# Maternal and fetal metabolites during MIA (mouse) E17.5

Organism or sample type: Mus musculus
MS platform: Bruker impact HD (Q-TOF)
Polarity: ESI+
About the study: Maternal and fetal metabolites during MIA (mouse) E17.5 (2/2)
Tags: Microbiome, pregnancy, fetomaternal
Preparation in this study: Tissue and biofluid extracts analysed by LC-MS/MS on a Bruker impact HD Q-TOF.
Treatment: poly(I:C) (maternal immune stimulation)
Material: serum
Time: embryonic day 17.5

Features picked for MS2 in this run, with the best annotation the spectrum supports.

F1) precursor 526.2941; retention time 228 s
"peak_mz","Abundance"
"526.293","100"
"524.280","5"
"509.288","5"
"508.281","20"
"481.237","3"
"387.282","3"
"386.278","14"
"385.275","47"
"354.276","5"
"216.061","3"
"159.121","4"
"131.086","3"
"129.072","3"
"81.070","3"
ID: [M+H]+ of LPE 22:6, C27H44NO7P (rule-based lipid annotation).
Assigned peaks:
- 81.070 C6H9+
- 131.086 C10H11+
- 385.275 C25H37O3+
- 481.237 C25H38O7P+ (C2H7N lost)
- 508.281 C27H43NO6P+ (H2O lost)
- 526.293 C27H45NO7P+ precursor

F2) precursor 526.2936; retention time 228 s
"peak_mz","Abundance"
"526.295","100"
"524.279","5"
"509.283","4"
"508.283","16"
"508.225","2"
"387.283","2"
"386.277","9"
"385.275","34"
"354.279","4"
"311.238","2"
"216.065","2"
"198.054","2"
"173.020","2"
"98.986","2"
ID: lysophosphatidylethanolamine; LPE 22:6; C27H44NO7P; [M+H]+. The chain is known only by its carbons and double bonds.
Assigned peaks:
- 198.054 C5H13NO5P+
- 385.275 C25H37O3+
- 508.283 C27H43NO6P+ (H2O lost)
- 526.295 C27H45NO7P+ precursor

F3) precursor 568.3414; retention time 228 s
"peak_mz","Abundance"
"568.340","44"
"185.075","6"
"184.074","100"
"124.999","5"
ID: Composition C30H51NO7P+; not identified further. Likely class: Glycerophospholipids.
Assigned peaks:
- 124.999 C2H6O4P+
- 184.074 C5H15NO4P+
- 568.340 C30H51NO7P+ precursor

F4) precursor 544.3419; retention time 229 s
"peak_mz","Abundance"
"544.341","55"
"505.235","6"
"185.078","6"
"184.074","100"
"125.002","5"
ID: Likely formula C28H50NO7P ([M+H]+, ion C28H51NO7P+).
Assigned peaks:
- 125.002 C2H6O4P+
- 184.074 C5H15NO4P+
- 544.341 C28H51NO7P+ precursor

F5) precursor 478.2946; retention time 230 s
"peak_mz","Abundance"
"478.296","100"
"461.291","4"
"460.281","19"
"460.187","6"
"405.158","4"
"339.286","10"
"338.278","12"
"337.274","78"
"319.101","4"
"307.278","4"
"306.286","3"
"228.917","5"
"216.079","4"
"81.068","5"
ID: LPE 18:2, C23H44NO7P, [M+H]+; lysophosphatidylethanolamine by its class-specific fragments.
Assigned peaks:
- 216.079 C9H15NO3P+
- 337.274 C21H37O3+
- 460.281 C23H43NO6P+ (H2O lost)
- 478.296 C23H45NO7P+ precursor

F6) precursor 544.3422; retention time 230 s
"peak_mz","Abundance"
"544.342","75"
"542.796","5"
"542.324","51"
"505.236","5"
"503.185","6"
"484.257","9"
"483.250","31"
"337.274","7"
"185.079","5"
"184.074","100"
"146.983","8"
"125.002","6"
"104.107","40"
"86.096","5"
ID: Lipid LPC 20:4 (C28H50NO7P, [M+H]+); chains and positions are not fixed.
Assigned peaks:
- 86.096 C5H12N+
- 104.107 C5H14NO+
- 125.002 C2H6O4P+
- 184.074 C5H15NO4P+
- 337.274 C21H37O3+
- 544.342 C28H51NO7P+ precursor

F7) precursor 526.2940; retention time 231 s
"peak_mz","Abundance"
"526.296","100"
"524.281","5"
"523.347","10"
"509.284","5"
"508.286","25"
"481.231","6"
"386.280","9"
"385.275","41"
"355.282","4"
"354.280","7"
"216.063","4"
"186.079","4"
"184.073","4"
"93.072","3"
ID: Composition C27H45NO7P+; not identified further.
Assigned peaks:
- 184.073 C5H15NO4P+
- 216.063 C5H15NO6P+
- 385.275 C25H37O3+
- 508.286 C27H43NO6P+ (H2O lost)
- 526.296 C27H45NO7P+ precursor

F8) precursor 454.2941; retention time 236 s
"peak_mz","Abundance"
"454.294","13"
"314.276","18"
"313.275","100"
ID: Level 3: LPE 16:0 | C21H44NO7P | [M+H]+.
Assigned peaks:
- 313.275 C19H37O3+
- 454.294 C21H45NO7P+ precursor

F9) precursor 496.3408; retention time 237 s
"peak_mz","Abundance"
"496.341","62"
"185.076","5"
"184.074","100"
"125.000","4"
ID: Composition C24H51NO7P+; not identified further. Likely class: Glycerophospholipids.
Assigned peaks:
- 125.000 C2H6O4P+
- 184.074 C5H15NO4P+
- 496.341 C24H51NO7P+ precursor

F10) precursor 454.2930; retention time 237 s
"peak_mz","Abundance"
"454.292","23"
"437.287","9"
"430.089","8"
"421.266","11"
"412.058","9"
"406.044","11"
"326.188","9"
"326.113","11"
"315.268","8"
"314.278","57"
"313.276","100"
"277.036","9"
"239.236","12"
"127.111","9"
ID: lysophosphatidylethanolamine; LPE 16:0; C21H44NO7P; [M+H]+. Branching and the place of the chain on the backbone are not determined.
Assigned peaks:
- 239.236 C16H31O+
- 313.276 C19H37O3+
- 454.292 C21H45NO7P+ precursor

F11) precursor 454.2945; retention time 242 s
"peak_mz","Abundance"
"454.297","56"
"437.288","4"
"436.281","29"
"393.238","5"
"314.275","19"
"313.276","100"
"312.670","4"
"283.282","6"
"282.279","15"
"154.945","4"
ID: lysophosphatidylethanolamine; LPE 16:0; C21H44NO7P; [M+H]+.
Assigned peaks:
- 282.279 C18H36NO+
- 313.276 C19H37O3+
- 393.238 C19H38O6P+ (C2H7NO lost)
- 436.281 C21H43NO6P+ (H2O lost)
- 454.297 C21H45NO7P+ precursor

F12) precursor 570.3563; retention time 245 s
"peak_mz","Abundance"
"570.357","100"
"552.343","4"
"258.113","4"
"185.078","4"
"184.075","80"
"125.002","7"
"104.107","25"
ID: LPC 22:5, C30H52NO7P, [M+H]+; lysophosphatidylcholine by its class-specific fragments.
Assigned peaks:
- 104.107 C5H14NO+
- 184.075 C5H15NO4P+
- 552.343 C30H51NO6P+ (H2O lost)
- 570.357 C30H53NO7P+ precursor

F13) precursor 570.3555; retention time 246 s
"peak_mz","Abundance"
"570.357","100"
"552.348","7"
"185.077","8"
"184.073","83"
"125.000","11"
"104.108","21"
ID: lysophosphatidylcholine; LPC 22:5; C30H52NO7P; [M+H]+.
Assigned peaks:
- 104.108 C5H14NO+
- 125.000 C2H6O4P+
- 184.073 C5H15NO4P+
- 552.348 C30H51NO6P+ (H2O lost)
- 570.357 C30H53NO7P+ precursor

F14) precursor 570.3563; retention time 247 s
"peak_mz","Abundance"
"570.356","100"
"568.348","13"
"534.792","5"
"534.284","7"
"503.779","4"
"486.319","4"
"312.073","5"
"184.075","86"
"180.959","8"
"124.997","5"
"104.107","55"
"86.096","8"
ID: Level 3: LPC 22:5 | C30H52NO7P | [M+H]+.
Assigned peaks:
- 86.096 C5H12N+
- 104.107 C5H14NO+
- 184.075 C5H15NO4P+
- 486.319 C29H45NO3P+ (CH8O4 lost)
- 570.356 C30H53NO7P+ precursor

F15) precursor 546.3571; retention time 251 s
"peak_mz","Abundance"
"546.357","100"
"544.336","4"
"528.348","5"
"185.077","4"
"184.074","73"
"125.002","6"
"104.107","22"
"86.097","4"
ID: Level 3: LPC 20:3 | C28H52NO7P | [M+H]+.
Assigned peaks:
- 86.097 C5H12N+
- 104.107 C5H14NO+
- 184.074 C5H15NO4P+
- 528.348 C28H51NO6P+ (H2O lost)
- 546.357 C28H53NO7P+ precursor

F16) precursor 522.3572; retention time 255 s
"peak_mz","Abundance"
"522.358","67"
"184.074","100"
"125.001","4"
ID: Composition C26H53NO7P+; not identified further.
Assigned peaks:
- 125.001 C2H6O4P+
- 184.074 C5H15NO4P+
- 522.358 C26H53NO7P+ precursor

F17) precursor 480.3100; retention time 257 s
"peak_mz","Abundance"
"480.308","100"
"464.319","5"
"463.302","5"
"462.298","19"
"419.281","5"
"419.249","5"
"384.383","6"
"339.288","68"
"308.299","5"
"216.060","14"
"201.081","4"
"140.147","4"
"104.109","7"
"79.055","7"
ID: LPE 18:1, C23H46NO7P, [M+H]+; lysophosphatidylethanolamine by its class-specific fragments. The chain is known only by its carbons and double bonds.
Assigned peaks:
- 79.055 C6H7+
- 462.298 C23H45NO6P+ (H2O lost)
- 480.308 C23H47NO7P+ precursor

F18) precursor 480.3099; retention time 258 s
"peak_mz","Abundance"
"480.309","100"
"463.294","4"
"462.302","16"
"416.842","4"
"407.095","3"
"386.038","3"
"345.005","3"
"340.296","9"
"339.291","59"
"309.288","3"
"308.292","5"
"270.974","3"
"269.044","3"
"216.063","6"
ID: lysophosphatidylethanolamine; LPE 18:1; C23H46NO7P; [M+H]+.
Assigned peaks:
- 216.063 C5H15NO6P+
- 339.291 C21H39O3+
- 462.302 C23H45NO6P+ (H2O lost)
- 480.309 C23H47NO7P+ precursor

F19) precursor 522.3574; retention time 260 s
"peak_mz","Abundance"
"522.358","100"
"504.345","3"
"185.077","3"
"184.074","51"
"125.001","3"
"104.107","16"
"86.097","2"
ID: Level 3: LPC 18:1 | C26H52NO7P | [M+H]+.
Assigned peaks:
- 86.097 C5H12N+
- 104.107 C5H14NO+
- 125.001 C2H6O4P+
- 184.074 C5H15NO4P+
- 504.345 C26H51NO6P+ (H2O lost)
- 522.358 C26H53NO7P+ precursor

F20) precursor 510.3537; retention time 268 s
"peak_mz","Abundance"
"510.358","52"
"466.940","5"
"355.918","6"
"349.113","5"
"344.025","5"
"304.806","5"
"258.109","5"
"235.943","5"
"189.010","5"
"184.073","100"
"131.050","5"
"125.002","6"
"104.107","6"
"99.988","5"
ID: Fragments are those of a lysophosphatidylcholine. Mass fits LPC 17:0, C25H52NO7P, as [M+H]+.
Assigned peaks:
- 104.107 C5H14NO+
- 131.050 C9H7O+
- 184.073 C5H15NO4P+
- 510.358 C25H53NO7P+ precursor

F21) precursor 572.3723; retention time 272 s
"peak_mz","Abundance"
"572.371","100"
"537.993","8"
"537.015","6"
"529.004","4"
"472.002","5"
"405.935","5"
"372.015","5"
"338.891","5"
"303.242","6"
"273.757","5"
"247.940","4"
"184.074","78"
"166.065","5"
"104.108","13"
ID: Fragments are those of a lysophosphatidylcholine. Mass fits LPC 22:4, C30H54NO7P, as [M+H]+.
Assigned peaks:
- 104.108 C5H14NO+
- 166.065 C12H8N+
- 184.074 C5H15NO4P+
- 572.371 C30H55NO7P+ precursor

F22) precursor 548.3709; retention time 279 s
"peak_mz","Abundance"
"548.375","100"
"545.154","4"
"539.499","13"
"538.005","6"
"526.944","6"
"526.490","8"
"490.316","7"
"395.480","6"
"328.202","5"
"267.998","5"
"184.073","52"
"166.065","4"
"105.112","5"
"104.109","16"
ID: LPC 20:2, C28H54NO7P, [M+H]+; lysophosphatidylcholine by its class-specific fragments.
Assigned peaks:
- 104.109 C5H14NO+
- 166.065 C12H8N+
- 184.073 C5H15NO4P+
- 548.375 C28H55NO7P+ precursor

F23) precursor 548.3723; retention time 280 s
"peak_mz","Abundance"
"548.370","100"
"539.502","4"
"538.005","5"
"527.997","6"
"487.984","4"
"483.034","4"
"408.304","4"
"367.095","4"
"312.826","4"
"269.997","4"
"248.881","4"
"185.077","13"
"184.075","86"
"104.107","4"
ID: Lipid: LPC 20:2 (C28H54NO7P, [M+H]+).
Assigned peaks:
- 104.107 C5H14NO+
- 184.075 C5H15NO4P+
- 548.370 C28H55NO7P+ precursor

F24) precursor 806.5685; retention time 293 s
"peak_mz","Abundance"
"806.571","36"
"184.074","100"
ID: [M+H]+ of PC 38:6, C46H80NO8P (rule-based lipid annotation).
Assigned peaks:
- 184.074 C5H15NO4P+
- 806.571 C46H81NO8P+ precursor

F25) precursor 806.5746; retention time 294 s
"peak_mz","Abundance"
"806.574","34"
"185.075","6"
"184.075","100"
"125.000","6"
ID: Lipid PC 38:6 (C46H80NO8P, [M+H]+); chains and positions are not fixed.
Assigned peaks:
- 125.000 C2H6O4P+
- 184.075 C5H15NO4P+
- 806.574 C46H81NO8P+ precursor

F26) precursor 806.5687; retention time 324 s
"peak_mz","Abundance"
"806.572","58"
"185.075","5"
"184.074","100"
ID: [M+H]+ of PC 38:6, C46H80NO8P (rule-based lipid annotation).
Assigned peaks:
- 184.074 C5H15NO4P+
- 806.572 C46H81NO8P+ precursor

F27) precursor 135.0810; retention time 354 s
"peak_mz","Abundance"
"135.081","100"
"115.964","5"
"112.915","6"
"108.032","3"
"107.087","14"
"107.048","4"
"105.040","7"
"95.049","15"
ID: Composition C9H11O+; not identified further.
Possible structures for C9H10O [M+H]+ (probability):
- 0.06 7,8-dihydro-6H-isochromene, C1=CC2=CCCCC2=CO1
- 0.04 5,6-dihydro-4H-cyclohepta[b]furan, C1=Cc2occc2CCC1
- 0.03 7-ethenylbicyclo[3.2.0]hept-1-en-6-one, C=CC1C(=O)C2CCC=C12
- 0.87 other
Assigned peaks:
- 95.049 C6H7O+ (C3H4 lost)
- 107.048 C7H7O+ (C2H4 lost)
- 107.087 C8H11+ (CO lost)
- 135.081 C9H11O+ precursor

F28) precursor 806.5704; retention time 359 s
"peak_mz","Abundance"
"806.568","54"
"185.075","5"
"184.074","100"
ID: Fragments are those of a phosphatidylcholine. Mass fits PC 38:6, C46H80NO8P, as [M+H]+.
Assigned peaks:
- 184.074 C5H15NO4P+
- 806.568 C46H81NO8P+ precursor

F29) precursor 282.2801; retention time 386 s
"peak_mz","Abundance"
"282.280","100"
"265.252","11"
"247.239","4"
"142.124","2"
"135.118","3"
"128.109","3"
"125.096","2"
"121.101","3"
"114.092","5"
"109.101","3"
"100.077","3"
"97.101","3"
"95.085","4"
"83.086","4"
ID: Composition C18H36NO+; not identified further.
Assigned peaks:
- 83.086 C6H11+
- 95.085 C7H11+
- 97.101 C7H13+
- 100.077 C5H10NO+
- 109.101 C8H13+
- 114.092 C6H12NO+
- 121.101 C9H13+
- 125.096 C8H13O+
- 128.109 C7H14NO+
- 135.118 C10H15+
- 142.124 C8H16NO+
- 265.252 C18H33O+ (NH3 lost)
- 282.280 C18H36NO+ precursor

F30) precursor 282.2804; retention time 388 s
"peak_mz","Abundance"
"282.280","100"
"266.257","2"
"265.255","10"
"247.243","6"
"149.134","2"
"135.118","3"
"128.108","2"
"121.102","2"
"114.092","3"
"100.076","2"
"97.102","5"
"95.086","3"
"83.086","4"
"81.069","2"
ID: Composition C18H36NO+; not identified further. Likely class: Fatty Acyls.
Assigned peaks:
- 81.069 C6H9+
- 83.086 C6H11+
- 95.086 C7H11+
- 97.102 C7H13+
- 100.076 C5H10NO+
- 114.092 C6H12NO+
- 121.102 C9H13+
- 128.108 C7H14NO+
- 135.118 C10H15+
- 149.134 C11H17+
- 247.243 C18H31+ (H2O + NH3 lost)
- 265.255 C18H33O+ (NH3 lost)
- 282.280 C18H36NO+ precursor

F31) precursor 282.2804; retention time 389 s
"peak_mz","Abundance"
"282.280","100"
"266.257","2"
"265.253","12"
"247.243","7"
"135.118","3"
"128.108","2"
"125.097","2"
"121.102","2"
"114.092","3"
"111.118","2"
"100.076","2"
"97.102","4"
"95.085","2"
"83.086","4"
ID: Composition C18H36NO+; not identified further.
Assigned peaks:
- 83.086 C6H11+
- 95.085 C7H11+
- 97.102 C7H13+
- 100.076 C5H10NO+
- 111.118 C8H15+
- 114.092 C6H12NO+
- 121.102 C9H13+
- 125.097 C8H13O+
- 128.108 C7H14NO+
- 135.118 C10H15+
- 247.243 C18H31+ (H2O + NH3 lost)
- 265.253 C18H33O+ (NH3 lost)
- 282.280 C18H36NO+ precursor

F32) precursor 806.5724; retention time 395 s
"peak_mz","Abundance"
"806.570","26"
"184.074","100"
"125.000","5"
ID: [M+H]+ of PC 38:6, C46H80NO8P (rule-based lipid annotation).
Assigned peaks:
- 125.000 C2H6O4P+
- 184.074 C5H15NO4P+
- 806.570 C46H81NO8P+ precursor

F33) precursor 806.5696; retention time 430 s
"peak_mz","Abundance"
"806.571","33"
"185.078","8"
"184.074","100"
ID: Lipid: PC 38:6 (C46H80NO8P, [M+H]+).
Assigned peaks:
- 184.074 C5H15NO4P+
- 806.571 C46H81NO8P+ precursor
